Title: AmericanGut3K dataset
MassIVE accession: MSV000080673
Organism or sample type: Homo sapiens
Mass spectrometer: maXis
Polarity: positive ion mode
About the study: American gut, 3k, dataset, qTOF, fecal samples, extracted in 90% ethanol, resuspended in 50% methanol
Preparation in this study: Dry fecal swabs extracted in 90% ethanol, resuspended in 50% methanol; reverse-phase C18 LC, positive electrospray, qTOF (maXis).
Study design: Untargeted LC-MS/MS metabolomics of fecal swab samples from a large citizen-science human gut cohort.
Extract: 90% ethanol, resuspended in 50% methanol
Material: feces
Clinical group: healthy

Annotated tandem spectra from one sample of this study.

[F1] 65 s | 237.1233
strong (>30%): 120.080 [C8H10N+ loss of C4H7NO3]
medium (5-30%): 231.935 214.932 213.093 211.073 174.109 148.062 142.064 [C10H8N+ loss of C2H9NO3] 121.085 121.062 89.061 86.097 [C5H12N+ loss of C7H5NO3]
weak (<5%): 110.071
Interpretation: Likely formula C12H16N2O3 ([M+H]+, ion C12H17N2O3+). Likely class: Carboxylic acids and derivatives.

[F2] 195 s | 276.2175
strong (>30%): 276.218 [C14H30NO4+ (precursor)] 118.087 [C5H12NO2+ loss of C9H18O2]
medium (5-30%): 164.092 [C6H14NO4+ loss of C8H16] 146.083
weak (<5%): 253.092 232.193 231.099 228.062 186.188 183.145 172.064 164.021 128.071 [C6H10NO2+ loss of C8H20O2] 127.875 119.091 117.907 100.076 [C5H10NO+ loss of C9H20O3] 85.030
Interpretation: Likely formula C14H29NO4 ([M+H]+, ion C14H30NO4+).

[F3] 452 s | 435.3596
strong (>30%): 98.984 [H4O4P+]
medium (5-30%): 433.382 416.310 379.207 377.270 323.780 317.244 310.280 267.169 247.020 231.014 219.161 214.988 189.161 177.119 159.119 158.000 116.995
Interpretation: Ion formula C24H52O4P+; adduct and structure open. Likely class: Organic phosphoric acids and derivatives.
Possible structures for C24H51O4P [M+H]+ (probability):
  0.27 Tris(2-ethylhexyl)phosphate, CCCCC(CC)COP(=O)(OCC(CC)CCCC)OCC(CC)CCCC
  0.06 didodecyl hydrogen phosphate, CCCCCCCCCCCCOP(=O)(O)OCCCCCCCCCCCC
  0.05 trioctyl phosphate, CCCCCCCCOP(=O)(OCCCCCCCC)OCCCCCCCC
  0.62 none of these

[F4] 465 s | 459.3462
strong (>30%): 459.349 [C29H47O4+ (precursor)] 441.332 413.347 310.288 309.279 [C20H37O2+ loss of C9H10O2] 165.091 [C10H13O2+]
medium (5-30%): 457.322 442.338 414.347 [C28H46O2+•] 263.272 [C19H35+ loss of C10H12O4] 205.127 177.123 177.093 174.070 149.094 133.087 93.070 [C7H9+] 89.060
Interpretation: Ion formula C29H47O4+; adduct and structure open.
